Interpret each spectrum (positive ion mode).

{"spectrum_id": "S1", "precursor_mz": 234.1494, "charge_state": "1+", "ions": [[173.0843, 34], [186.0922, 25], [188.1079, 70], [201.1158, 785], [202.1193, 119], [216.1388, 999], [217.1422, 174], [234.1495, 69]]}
Composition C14H20NO2+; not identified further. Class: Indoles and derivatives. Retention 154 s.
Peaks: 234.1495 C14H20NO2+ (precursor); 216.1388 C14H18NO+; 201.1158 C13H15NO+•; 188.1079 C12H14NO+

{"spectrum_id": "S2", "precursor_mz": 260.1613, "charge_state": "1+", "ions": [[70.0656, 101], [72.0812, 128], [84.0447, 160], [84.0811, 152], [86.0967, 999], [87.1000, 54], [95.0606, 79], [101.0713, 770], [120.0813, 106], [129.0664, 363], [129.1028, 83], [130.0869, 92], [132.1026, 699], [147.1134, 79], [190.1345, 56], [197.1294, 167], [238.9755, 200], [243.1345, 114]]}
C11H22N3O4+; most likely C11H21N3O4 as [M+H]+. No structure assigned. Class: Carboxylic acids and derivatives. Retention 49 s.
Peaks: 243.1345 C11H19N2O4+; 197.1294 C10H17N2O2+; 147.1134 C6H15N2O2+; 132.1026 C6H14NO2+; 130.0869 C6H12NO2+; 129.1028 C6H13N2O+; 129.0664 C5H9N2O2+; 120.0813 C8H10N+; 101.0713 C4H9N2O+; 95.0606 C5H7N2+; 86.0967 C5H12N+; 84.0811 C5H10N+; 84.0447 C4H6NO+; 72.0812 C4H10N+; 70.0656 C4H8N+

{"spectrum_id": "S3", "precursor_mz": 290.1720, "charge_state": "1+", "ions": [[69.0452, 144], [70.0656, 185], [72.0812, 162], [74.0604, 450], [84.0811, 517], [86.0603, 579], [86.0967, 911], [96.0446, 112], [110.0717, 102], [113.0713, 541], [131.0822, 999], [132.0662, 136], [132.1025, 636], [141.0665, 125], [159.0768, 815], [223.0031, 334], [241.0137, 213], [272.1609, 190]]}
C12H24N3O5+; most likely C12H23N3O5 as [M+H]+. No structure assigned. Class: Carboxylic acids and derivatives. Retention 46 s.
Chance of each structure for C12H23N3O5 [M+H]+: Thr-Gly-Leu, CC(C)CC(NC(=O)CNC(=O)C(N)C(C)O)C(=O)O 0.28; Thr-Gly-Ile, CCC(C)C(NC(=O)CNC(=O)C(N)C(C)O)C(=O)O 0.13; none of these 0.59
Peaks: 272.1609 C12H22N3O4+; 159.0768 C6H11N2O3+; 141.0665 C6H9N2O2+; 132.1025 C6H14NO2+; 132.0662 C5H10NO3+; 131.0822 C5H11N2O2+; 113.0713 C5H9N2O+; 110.0717 C5H8N3+; 96.0446 C5H6NO+; 86.0967 C5H12N+; 86.0603 C4H8NO+; 84.0811 C5H10N+; 74.0604 C3H8NO+; 72.0812 C4H10N+; 70.0656 C4H8N+; 69.0452 C3H5N2+

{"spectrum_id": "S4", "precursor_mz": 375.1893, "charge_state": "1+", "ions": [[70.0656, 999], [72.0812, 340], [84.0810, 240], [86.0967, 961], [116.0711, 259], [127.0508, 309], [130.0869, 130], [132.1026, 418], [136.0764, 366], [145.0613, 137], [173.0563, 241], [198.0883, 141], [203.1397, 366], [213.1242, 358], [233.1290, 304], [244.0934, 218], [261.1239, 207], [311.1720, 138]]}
C15H27N4O7+; most likely C15H26N4O7 as [M+H]+. No structure assigned. Retention 81 s.
Peaks: 311.1720 C14H23N4O4+; 261.1239 C14H17N2O3+; 244.0934 C9H14N3O5+; 233.1290 C13H17N2O2+; 213.1242 C10H17N2O3+; 203.1397 C9H19N2O3+; 198.0883 C8H12N3O3+; 173.0563 C6H9N2O4+; 145.0613 C5H9N2O3+; 136.0764 C8H10NO+; 132.1026 C6H14NO2+; 130.0869 C6H12NO2+; 127.0508 C5H7N2O2+; 116.0711 C5H10NO2+; 86.0967 C5H12N+; 84.0810 C5H10N+; 72.0812 C4H10N+; 70.0656 C4H8N+

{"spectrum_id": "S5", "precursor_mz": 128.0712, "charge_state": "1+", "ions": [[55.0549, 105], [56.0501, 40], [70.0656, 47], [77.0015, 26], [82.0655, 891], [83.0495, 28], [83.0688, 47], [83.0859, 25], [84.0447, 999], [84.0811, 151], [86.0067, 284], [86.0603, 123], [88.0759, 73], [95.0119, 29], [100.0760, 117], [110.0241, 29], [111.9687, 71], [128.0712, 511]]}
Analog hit: 5-aminopentanoate | NCCCCC(=O)O | [M+H-H2O]+ | delta +27.9949 | +CO. That gives C6H10NO2+. The scaffold is a hypothesis. Retention 161 s.
Peaks: 128.0712 C6H10NO2+ (precursor); 100.0760 C5H10NO+; 86.0603 C4H8NO+; 84.0447 C4H6NO+; 83.0495 C5H7O+; 82.0655 C5H8N+; 56.0501 C3H6N+; 55.0549 C4H7+

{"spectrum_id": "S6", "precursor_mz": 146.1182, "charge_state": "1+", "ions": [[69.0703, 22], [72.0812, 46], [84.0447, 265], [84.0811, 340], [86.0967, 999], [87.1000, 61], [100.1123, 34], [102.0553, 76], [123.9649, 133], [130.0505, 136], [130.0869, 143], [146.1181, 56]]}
Composition C7H16NO2+; not identified further. Class: Carboxylic acids and derivatives. Retention 58 s.
Peaks: 146.1181 C7H16NO2+ (precursor); 130.0869 C6H12NO2+; 102.0553 C4H8NO2+; 86.0967 C5H12N+; 84.0811 C5H10N+; 84.0447 C4H6NO+; 72.0812 C4H10N+

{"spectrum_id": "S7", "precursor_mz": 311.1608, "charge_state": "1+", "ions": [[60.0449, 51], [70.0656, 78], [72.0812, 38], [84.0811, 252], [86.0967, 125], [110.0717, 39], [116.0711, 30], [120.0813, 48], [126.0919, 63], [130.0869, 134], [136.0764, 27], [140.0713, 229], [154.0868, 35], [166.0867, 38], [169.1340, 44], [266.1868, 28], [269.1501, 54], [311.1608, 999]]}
C15H23N2O5+; most likely C15H22N2O5 as [M+H]+. No structure assigned. Class: Carboxylic acids and derivatives. Retention 73 s.
Chance of each structure for C15H22N2O5 [M+H]+: COc1cn(CCCCC(NC(C)=O)C(=O)O)c(C)cc1=O (in silico) 0.07; CCc1c(O)c(=O)ccn1CCCCC(NC(C)=O)C(=O)O (in silico) 0.03; none of these 0.90
Peaks: 311.1608 C15H23N2O5+ (precursor); 269.1501 C13H21N2O4+; 169.1340 C9H17N2O+; 166.0867 C9H12NO2+; 154.0868 C8H12NO2+; 140.0713 C7H10NO2+; 136.0764 C8H10NO+; 130.0869 C6H12NO2+; 126.0919 C7H12NO+; 120.0813 C8H10N+; 116.0711 C5H10NO2+; 86.0967 C5H12N+; 84.0811 C5H10N+; 72.0812 C4H10N+; 70.0656 C4H8N+; 60.0449 C2H6NO+

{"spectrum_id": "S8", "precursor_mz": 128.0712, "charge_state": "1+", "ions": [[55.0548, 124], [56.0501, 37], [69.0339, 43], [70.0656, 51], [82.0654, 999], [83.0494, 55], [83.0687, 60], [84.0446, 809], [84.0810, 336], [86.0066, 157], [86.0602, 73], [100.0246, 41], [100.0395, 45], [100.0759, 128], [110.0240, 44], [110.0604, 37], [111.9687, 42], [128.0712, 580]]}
Composition C6H10NO2+; not identified further. Class: Carboxylic acids and derivatives. Retention 47 s.
Chance of each structure for C6H11NO3 [M+H-H2O]+: Allysine, NC(CCCC=O)C(=O)O 0.07; 5-oxo-norleucine, CC(=O)CCC(N)C(=O)O 0.04; 4-amino-5-oxohexanoic acid, CC(=O)C(N)CCC(=O)O 0.04; none of these 0.85
Peaks: 128.0712 C6H10NO2+ (precursor); 100.0759 C5H10NO+; 100.0395 C4H6NO2+; 86.0602 C4H8NO+; 84.0810 C5H10N+; 84.0446 C4H6NO+; 83.0494 C5H7O+; 82.0654 C5H8N+; 70.0656 C4H8N+; 69.0339 C4H5O+; 55.0548 C4H7+

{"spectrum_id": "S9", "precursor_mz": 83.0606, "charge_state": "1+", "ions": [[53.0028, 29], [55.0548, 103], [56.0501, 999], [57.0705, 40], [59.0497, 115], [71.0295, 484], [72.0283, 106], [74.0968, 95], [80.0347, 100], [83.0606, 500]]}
C4H7N2+; most likely C4H6N2 as [M+H]+. No structure assigned. Retention 137 s.
Chance of each structure for C4H6N2 [M+H]+: Fomepizole, Cc1cn[nH]c1 0.32; 4-methylimidazole, Cc1cnc[nH]1 0.06; none of these 0.62
Peaks: 83.0606 C4H7N2+ (precursor); 56.0501 C3H6N+

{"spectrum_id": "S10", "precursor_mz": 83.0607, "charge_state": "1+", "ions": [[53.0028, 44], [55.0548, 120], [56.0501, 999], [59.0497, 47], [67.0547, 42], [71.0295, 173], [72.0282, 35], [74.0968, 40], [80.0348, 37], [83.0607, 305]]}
C4H7N2+; most likely C4H6N2 as [M+H]+. No structure assigned. Retention 73 s.
Chance of each structure for C4H6N2 [M+H]+: Fomepizole, Cc1cn[nH]c1 0.32; 4-methylimidazole, Cc1cnc[nH]1 0.06; none of these 0.62
Peaks: 83.0607 C4H7N2+ (precursor); 56.0501 C3H6N+

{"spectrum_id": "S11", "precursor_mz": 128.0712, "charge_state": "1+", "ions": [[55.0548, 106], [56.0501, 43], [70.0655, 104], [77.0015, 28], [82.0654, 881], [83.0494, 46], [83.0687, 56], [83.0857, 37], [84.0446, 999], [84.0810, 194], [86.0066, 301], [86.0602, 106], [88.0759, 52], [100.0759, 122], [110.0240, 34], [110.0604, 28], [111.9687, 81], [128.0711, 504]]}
Composition C6H10NO2+; not identified further. Class: Carboxylic acids and derivatives. Retention 137 s.
Chance of each structure for C6H11NO3 [M+H-H2O]+: Allysine, NC(CCCC=O)C(=O)O 0.07; 5-oxo-norleucine, CC(=O)CCC(N)C(=O)O 0.04; 4-amino-5-oxohexanoic acid, CC(=O)C(N)CCC(=O)O 0.04; none of these 0.85
Peaks: 128.0711 C6H10NO2+ (precursor); 100.0759 C5H10NO+; 86.0602 C4H8NO+; 84.0810 C5H10N+; 84.0446 C4H6NO+; 83.0494 C5H7O+; 82.0654 C5H8N+; 70.0655 C4H8N+; 56.0501 C3H6N+; 55.0548 C4H7+

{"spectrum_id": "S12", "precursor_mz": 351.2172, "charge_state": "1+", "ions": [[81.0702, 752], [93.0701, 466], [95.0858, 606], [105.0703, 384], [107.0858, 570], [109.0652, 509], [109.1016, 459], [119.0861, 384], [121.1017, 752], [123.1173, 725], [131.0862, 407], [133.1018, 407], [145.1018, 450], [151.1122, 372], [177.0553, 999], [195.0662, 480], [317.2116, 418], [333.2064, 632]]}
Composition C20H31O5+; not identified further. Retention 192 s.
Peaks: 333.2064 C20H29O4+; 195.0662 C10H11O4+; 177.0553 C10H9O3+; 151.1122 C10H15O+; 145.1018 C11H13+; 133.1018 C10H13+; 131.0862 C10H11+; 123.1173 C9H15+; 119.0861 C9H11+; 109.1016 C8H13+; 109.0652 C7H9O+; 107.0858 C8H11+; 105.0703 C8H9+; 95.0858 C7H11+; 93.0701 C7H9+; 81.0702 C6H9+

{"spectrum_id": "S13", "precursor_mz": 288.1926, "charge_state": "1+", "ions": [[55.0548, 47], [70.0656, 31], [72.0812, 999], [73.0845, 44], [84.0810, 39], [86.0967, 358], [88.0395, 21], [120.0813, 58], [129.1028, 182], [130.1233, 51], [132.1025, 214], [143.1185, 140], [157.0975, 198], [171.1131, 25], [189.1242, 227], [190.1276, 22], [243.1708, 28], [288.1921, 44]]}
C13H26N3O4+; most likely C13H25N3O4 as [M+H]+. No structure assigned. Class: Polypeptides. Retention 111 s.
Chance of each structure for C13H25N3O4 [M+H]+: Val-Gly-Ile, CCC(C)C(NC(=O)CNC(=O)C(N)C(C)C)C(=O)O 0.36; Val-Gly-Leu, CC(C)CC(NC(=O)CNC(=O)C(N)C(C)C)C(=O)O 0.09; none of these 0.55
Peaks: 288.1921 C13H26N3O4+ (precursor); 189.1242 C8H17N2O3+; 157.0975 C7H13N2O2+; 143.1185 C7H15N2O+; 132.1025 C6H14NO2+; 130.1233 C7H16NO+; 129.1028 C6H13N2O+; 120.0813 C8H10N+; 86.0967 C5H12N+; 72.0812 C4H10N+; 55.0548 C4H7+

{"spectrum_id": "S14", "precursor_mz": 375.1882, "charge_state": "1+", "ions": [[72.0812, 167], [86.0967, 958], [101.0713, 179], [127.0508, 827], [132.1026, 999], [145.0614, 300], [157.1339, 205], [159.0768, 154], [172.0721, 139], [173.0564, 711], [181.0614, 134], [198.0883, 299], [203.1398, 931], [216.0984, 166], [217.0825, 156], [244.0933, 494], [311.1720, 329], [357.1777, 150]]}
C15H27N4O7+; most likely C15H26N4O7 as [M+H]+. No structure assigned. Retention 68 s.
Peaks: 357.1777 C15H25N4O6+; 311.1720 C14H23N4O4+; 244.0933 C9H14N3O5+; 217.0825 C8H13N2O5+; 216.0984 C8H14N3O4+; 203.1398 C9H19N2O3+; 198.0883 C8H12N3O3+; 181.0614 C8H9N2O3+; 173.0564 C6H9N2O4+; 172.0721 C6H10N3O3+; 159.0768 C6H11N2O3+; 157.1339 C8H17N2O+; 145.0614 C5H9N2O3+; 132.1026 C6H14NO2+; 127.0508 C5H7N2O2+; 101.0713 C4H9N2O+; 86.0967 C5H12N+; 72.0812 C4H10N+

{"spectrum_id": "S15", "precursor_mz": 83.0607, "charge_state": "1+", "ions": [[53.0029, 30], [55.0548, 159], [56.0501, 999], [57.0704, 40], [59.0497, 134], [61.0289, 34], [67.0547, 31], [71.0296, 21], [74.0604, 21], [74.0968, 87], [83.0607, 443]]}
C4H7N2+; most likely C4H6N2 as [M+H]+. No structure assigned. Retention 105 s.
Chance of each structure for C4H6N2 [M+H]+: Fomepizole, Cc1cn[nH]c1 0.32; 4-methylimidazole, Cc1cnc[nH]1 0.06; none of these 0.62
Peaks: 83.0607 C4H7N2+ (precursor); 56.0501 C3H6N+

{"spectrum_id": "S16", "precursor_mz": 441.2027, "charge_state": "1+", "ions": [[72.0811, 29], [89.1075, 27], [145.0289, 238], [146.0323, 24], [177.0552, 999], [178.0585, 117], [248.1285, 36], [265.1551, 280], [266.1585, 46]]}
Neutral formula C24H28N2O6 ([M+H]+); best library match Diferuloyl putrescine, SMILES COc1cc(C=CC(=O)NCCCCNC(=O)C=Cc2ccc(O)c(OC)c2)ccc1O. Belongs to Benzenoids > Phenols. Retention 185 s.
Peaks: 265.1551 C14H21N2O3+; 248.1285 C14H18NO3+; 177.0552 C10H9O3+ feruloyl acylium; 145.0289 C9H5O2+

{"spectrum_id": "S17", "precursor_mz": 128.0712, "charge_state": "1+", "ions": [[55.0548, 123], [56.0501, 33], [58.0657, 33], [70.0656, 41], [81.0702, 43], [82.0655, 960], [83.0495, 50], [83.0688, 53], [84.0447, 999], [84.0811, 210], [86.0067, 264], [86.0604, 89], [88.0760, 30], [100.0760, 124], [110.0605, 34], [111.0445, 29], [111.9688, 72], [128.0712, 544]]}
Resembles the [M+H-H2O]+ spectrum of 5-aminopentanoate (NCCCCC(=O)O, m/z 100.0757); the precursor differs by +CO. Ion formula C6H10NO2+. Treat the relationship as a lead only. Retention 83 s.
Peaks: 128.0712 C6H10NO2+ (precursor); 111.0445 C6H7O2+; 110.0605 C6H8NO+; 100.0760 C5H10NO+; 86.0604 C4H8NO+; 84.0447 C4H6NO+; 83.0495 C5H7O+; 82.0655 C5H8N+; 58.0657 C3H8N+; 56.0501 C3H6N+; 55.0548 C4H7+

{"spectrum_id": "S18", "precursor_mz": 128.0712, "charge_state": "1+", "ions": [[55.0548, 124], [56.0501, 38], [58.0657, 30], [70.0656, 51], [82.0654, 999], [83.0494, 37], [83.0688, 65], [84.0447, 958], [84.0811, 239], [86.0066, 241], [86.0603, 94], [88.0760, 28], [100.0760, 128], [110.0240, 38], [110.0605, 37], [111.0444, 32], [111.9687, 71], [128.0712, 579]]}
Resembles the [M+H-H2O]+ spectrum of 5-aminopentanoate (NCCCCC(=O)O, m/z 100.0757); the precursor differs by +CO. That gives C6H10NO2+. The link is tentative. Retention 65 s.
Peaks: 128.0712 C6H10NO2+ (precursor); 111.0444 C6H7O2+; 110.0605 C6H8NO+; 100.0760 C5H10NO+; 86.0603 C4H8NO+; 84.0447 C4H6NO+; 83.0494 C5H7O+; 82.0654 C5H8N+; 58.0657 C3H8N+; 56.0501 C3H6N+; 55.0548 C4H7+

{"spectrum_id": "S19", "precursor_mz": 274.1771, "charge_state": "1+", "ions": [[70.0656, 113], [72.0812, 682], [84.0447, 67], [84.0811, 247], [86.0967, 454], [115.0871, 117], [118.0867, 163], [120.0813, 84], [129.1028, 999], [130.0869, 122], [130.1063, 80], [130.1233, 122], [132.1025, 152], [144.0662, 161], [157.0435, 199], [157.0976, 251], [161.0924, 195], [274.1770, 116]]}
C12H24N3O4+; most likely C12H23N3O4 as [M+H]+. No structure assigned. Retention 53 s.
Peaks: 274.1770 C12H24N3O4+ (precursor); 161.0924 C6H13N2O3+; 157.0976 C7H13N2O2+; 144.0662 C6H10NO3+; 132.1025 C6H14NO2+; 130.1233 C7H16NO+; 130.0869 C6H12NO2+; 129.1028 C6H13N2O+; 120.0813 C8H10N+; 118.0867 C5H12NO2+; 115.0871 C5H11N2O+; 86.0967 C5H12N+; 84.0811 C5H10N+; 84.0447 C4H6NO+; 72.0812 C4H10N+; 70.0656 C4H8N+

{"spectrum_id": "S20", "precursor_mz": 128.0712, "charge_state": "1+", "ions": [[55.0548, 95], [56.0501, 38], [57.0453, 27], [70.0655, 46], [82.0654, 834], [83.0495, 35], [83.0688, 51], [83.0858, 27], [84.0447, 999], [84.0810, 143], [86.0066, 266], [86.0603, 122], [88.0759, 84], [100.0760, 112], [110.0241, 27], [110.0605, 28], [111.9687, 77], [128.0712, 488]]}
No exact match. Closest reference: 5-aminopentanoate, NCCCCC(=O)O ([M+H-H2O]+ 100.0757), shifted by +27.9949 (+CO). Ion formula C6H10NO2+. The formula is firmer than the structure. Retention 172 s.
Peaks: 128.0712 C6H10NO2+ (precursor); 110.0605 C6H8NO+; 100.0760 C5H10NO+; 86.0603 C4H8NO+; 84.0447 C4H6NO+; 83.0495 C5H7O+; 82.0654 C5H8N+; 56.0501 C3H6N+; 55.0548 C4H7+

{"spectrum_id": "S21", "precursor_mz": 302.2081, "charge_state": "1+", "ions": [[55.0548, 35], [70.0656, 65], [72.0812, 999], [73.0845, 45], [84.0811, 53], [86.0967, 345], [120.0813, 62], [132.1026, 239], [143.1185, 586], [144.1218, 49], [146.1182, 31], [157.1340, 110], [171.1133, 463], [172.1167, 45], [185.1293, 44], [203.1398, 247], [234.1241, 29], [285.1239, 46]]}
C14H28N3O4+; most likely C14H27N3O4 as [M+H]+. No structure assigned. Retention 113 s.
Chance of each structure for C14H27N3O4 [M+H]+: Ala-Val-Ile, CCC(C)C(NC(=O)C(NC(=O)C(C)N)C(C)C)C(=O)O 0.17; Ala-Val-Leu, CC(C)CC(NC(=O)C(NC(=O)C(C)N)C(C)C)C(=O)O 0.12; none of these 0.71
Peaks: 203.1398 C9H19N2O3+; 185.1293 C9H17N2O2+; 171.1133 C8H15N2O2+; 157.1340 C8H17N2O+; 143.1185 C7H15N2O+; 132.1026 C6H14NO2+; 120.0813 C8H10N+; 86.0967 C5H12N+; 84.0811 C5H10N+; 72.0812 C4H10N+; 70.0656 C4H8N+

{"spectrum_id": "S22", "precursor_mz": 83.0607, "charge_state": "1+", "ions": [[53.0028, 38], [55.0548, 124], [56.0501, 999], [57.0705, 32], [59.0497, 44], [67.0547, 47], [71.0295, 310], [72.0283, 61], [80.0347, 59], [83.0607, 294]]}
C4H7N2+; most likely C4H6N2 as [M+H]+. No structure assigned. Retention 62 s.
Chance of each structure for C4H6N2 [M+H]+: Fomepizole, Cc1cn[nH]c1 0.32; 4-methylimidazole, Cc1cnc[nH]1 0.06; none of these 0.62
Peaks: 83.0607 C4H7N2+ (precursor); 56.0501 C3H6N+

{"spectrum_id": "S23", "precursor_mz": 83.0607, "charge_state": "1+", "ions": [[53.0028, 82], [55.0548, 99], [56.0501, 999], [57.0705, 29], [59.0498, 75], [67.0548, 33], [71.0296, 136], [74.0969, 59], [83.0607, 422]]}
C4H7N2+; most likely C4H6N2 as [M+H]+. No structure assigned. Retention 84 s.
Chance of each structure for C4H6N2 [M+H]+: Fomepizole, Cc1cn[nH]c1 0.32; 4-methylimidazole, Cc1cnc[nH]1 0.06; none of these 0.62
Peaks: 83.0607 C4H7N2+ (precursor); 56.0501 C3H6N+

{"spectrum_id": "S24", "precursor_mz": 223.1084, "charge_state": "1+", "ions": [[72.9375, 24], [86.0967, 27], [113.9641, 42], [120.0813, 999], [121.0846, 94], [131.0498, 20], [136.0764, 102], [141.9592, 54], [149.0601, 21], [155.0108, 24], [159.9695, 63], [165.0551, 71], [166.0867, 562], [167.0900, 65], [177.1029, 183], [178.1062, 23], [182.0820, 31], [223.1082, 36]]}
Glycyl-L-phenylalanine, C11H14N2O3, [M+H]+, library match (level 2). SMILES NCC(=O)NC(Cc1ccccc1)C(=O)O Regioisomers cannot be ruled out by MS2. Class: Organic acids and derivatives / Carboxylic acids and derivatives. Retention 57 s.
Peaks: 223.1082 C11H15N2O3+ (precursor); 177.1029 C10H13N2O+; 166.0867 C9H12NO2+; 165.0551 C9H9O3+; 149.0601 C9H9O2+; 131.0498 C9H7O+; 120.0813 C8H10N+ phenylalanine immonium

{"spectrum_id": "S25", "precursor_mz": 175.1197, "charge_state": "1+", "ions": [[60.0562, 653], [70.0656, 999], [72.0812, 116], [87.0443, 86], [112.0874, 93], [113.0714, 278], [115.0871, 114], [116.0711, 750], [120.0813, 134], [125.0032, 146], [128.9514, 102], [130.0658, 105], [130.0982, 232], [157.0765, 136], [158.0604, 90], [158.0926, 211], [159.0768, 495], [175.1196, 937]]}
C6H14N4O2, [M+H]+: Arginine or an isomer (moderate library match). C(CCC(N)C(=O)O)N=C(N)N. Retention 61 s.
Peaks: 175.1196 C6H15N4O2+ (precursor); 158.0926 C6H12N3O2+; 130.0982 C5H12N3O+; 116.0711 C5H10NO2+; 115.0871 C5H11N2O+; 113.0714 C5H9N2O+; 112.0874 C5H10N3+; 72.0812 C4H10N+; 70.0656 C4H8N+

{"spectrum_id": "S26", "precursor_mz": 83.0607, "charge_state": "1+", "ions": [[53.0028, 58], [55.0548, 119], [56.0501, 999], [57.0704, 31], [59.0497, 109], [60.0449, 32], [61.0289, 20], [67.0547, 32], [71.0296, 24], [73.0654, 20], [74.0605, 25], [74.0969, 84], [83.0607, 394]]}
C4H7N2+; most likely C4H6N2 as [M+H]+. No structure assigned. Retention 95 s.
Chance of each structure for C4H6N2 [M+H]+: Fomepizole, Cc1cn[nH]c1 0.32; 4-methylimidazole, Cc1cnc[nH]1 0.06; none of these 0.62
Peaks: 83.0607 C4H7N2+ (precursor); 56.0501 C3H6N+

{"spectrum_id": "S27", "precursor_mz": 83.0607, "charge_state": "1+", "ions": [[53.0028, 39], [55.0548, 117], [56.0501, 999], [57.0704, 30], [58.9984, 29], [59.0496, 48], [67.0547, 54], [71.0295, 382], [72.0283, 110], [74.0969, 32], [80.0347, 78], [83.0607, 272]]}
C4H7N2+; most likely C4H6N2 as [M+H]+. No structure assigned. Retention 52 s.
Chance of each structure for C4H6N2 [M+H]+: Fomepizole, Cc1cn[nH]c1 0.32; 4-methylimidazole, Cc1cnc[nH]1 0.06; none of these 0.62
Peaks: 83.0607 C4H7N2+ (precursor); 56.0501 C3H6N+

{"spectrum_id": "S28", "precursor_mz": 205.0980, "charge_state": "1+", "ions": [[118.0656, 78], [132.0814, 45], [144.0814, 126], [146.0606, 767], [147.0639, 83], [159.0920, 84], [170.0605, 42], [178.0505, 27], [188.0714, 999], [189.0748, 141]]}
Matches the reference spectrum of Tryptophan. Formula C11H12N2O2, ion [M+H]+, structure NC(Cc1c[nH]c2ccccc12)C(=O)O. Could also be O=C(O)CNCc1c[nH]c2ccccc12. (Indoles and derivatives). Retention 74 s.
Peaks: 188.0714 C11H10NO2+; 170.0605 C11H8NO+; 159.0920 C10H11N2+; 146.0606 C9H8NO+; 144.0814 C10H10N+; 132.0814 C9H10N+; 118.0656 C8H8N+

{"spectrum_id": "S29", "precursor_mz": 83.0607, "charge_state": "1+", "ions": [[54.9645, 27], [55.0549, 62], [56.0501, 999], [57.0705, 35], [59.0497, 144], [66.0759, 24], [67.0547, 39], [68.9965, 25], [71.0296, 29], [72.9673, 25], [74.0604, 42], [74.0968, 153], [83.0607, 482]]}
Composition C4H7N2+; not identified further. May be an in-source fragment. Retention 148 s.
Peaks: 83.0607 C4H7N2+ (precursor); 56.0501 C3H6N+

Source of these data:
Organism or sample type: Mus musculus
Mass spectrometer: Q-Exactive
Preparation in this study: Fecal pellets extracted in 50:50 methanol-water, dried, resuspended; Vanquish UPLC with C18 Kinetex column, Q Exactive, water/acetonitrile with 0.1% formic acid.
Material: feces
Study: assorted dataset
MassIVE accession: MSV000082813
